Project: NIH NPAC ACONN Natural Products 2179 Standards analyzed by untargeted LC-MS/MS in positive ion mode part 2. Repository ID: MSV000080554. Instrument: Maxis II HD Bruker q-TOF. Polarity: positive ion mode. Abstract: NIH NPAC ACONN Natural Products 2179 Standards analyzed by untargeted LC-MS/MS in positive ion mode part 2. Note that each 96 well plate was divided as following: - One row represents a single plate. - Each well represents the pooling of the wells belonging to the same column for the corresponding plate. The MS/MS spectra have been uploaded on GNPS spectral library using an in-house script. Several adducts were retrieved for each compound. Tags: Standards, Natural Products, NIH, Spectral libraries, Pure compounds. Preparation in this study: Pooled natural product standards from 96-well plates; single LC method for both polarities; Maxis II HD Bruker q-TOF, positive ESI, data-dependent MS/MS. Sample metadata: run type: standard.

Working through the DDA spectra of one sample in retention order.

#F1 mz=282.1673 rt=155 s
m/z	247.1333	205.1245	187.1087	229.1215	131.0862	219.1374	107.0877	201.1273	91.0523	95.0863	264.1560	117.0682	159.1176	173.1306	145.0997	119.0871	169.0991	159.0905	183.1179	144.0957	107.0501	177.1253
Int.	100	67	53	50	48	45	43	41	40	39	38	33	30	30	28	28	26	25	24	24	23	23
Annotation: The ion is C15H24NO4+.
Structure candidates for C15H23NO4 [M+H]+, most likely first: Cycloheximide, CC1CC(C)C(=O)C(C(O)CC2CC(=O)NC(=O)C2)C1: 0.12 | CC1CC(C)C(=O)C(C2CC(CC(N)=O)CC(=O)O2)C1: 0.03 | something else: 0.85

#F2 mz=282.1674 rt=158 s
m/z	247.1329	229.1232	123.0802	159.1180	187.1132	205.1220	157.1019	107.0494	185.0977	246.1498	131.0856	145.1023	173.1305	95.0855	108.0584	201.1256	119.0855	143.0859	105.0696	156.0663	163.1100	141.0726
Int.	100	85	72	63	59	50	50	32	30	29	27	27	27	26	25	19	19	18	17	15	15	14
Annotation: The ion is C15H24NO4+.
Structure candidates for C15H23NO4 [M+H]+, most likely first: Cycloheximide, CC1CC(C)C(=O)C(C(O)CC2CC(=O)NC(=O)C2)C1: 0.42 | CC1CC(=CCC(CC(N)=O)CC(=O)O)C(=O)C(C)C1: 0.26 | CC1CC(C)C(=O)C(C2CC(CC(N)=O)CC(=O)O2)C1: 0.10 | CC1CC(C)C(C(O)CC2CC(=O)NC(=O)C2)CC1=O: 0.07 | CC1CC(C)C(=O)C(C(C)(O)C2CC(=O)NC(=O)C2)C1: 0.04 | something else: 0.11

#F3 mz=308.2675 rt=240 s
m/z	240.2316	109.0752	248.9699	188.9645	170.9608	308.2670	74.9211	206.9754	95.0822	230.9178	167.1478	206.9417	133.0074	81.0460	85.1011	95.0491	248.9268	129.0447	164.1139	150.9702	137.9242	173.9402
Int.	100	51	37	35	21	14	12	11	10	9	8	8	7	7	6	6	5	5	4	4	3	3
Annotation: Likely formula C18H33N3O ([M+H]+, ion C18H34N3O+).
Structure candidates for C18H33N3O [M+H]+, most likely first: N-(3-imidazol-1-ylpropyl)dodecanamide, CCCCCCCCCCCC(=O)NCCCn1ccnc1: 0.14 | CCCCCCCCCCCC(=O)NCCCn1cccn1 (in silico): 0.12 | something else: 0.74

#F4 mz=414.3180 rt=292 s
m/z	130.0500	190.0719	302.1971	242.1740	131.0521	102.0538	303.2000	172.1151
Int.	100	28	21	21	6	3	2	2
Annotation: Likely formula C23H43NO5 ([M+H]+, ion C23H44NO5+).

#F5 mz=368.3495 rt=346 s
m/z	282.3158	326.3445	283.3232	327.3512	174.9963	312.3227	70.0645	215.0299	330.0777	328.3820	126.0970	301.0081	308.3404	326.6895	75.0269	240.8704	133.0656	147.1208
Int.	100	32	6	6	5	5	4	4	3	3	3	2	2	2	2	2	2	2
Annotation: The ion is C23H46NO2+.

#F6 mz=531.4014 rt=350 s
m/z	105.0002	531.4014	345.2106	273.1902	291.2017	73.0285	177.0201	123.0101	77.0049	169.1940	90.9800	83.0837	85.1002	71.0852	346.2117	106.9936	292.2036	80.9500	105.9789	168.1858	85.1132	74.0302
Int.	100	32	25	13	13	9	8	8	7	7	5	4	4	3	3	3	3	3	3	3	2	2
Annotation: Likely formula C30H58O5S ([M+H]+, ion C30H59O5S+). Class: Carboxylic acids and derivatives.
Structure candidates for C30H58O5S [M+H]+, most likely first: Didodecyl 3,3'-sulphinylbispropionate, CCCCCCCCCCCCOC(=O)CC[S+]([O-])CCC(=O)OCCCCCCCCCCCC: 0.44 | CCCCCCCCCCCCOC(=O)CCSCCC(=O)OCCCCCCC(O)CCCCC: 0.04 | CCCCCCCCCCCCOC(=O)CCSCC(O)C(=O)OCCCCCCCCCCCC: 0.03 | CCCCCCCCCCCCOC(=O)CCSCCC(=O)OCCCCCCCCCCCCO (in silico): 0.03 | something else: 0.46

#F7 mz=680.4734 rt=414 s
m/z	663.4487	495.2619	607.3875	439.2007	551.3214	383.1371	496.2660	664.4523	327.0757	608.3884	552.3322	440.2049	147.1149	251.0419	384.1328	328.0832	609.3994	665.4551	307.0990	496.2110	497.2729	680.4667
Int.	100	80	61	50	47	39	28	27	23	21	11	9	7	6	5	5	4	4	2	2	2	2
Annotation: The ion is C42H67NO4P+.
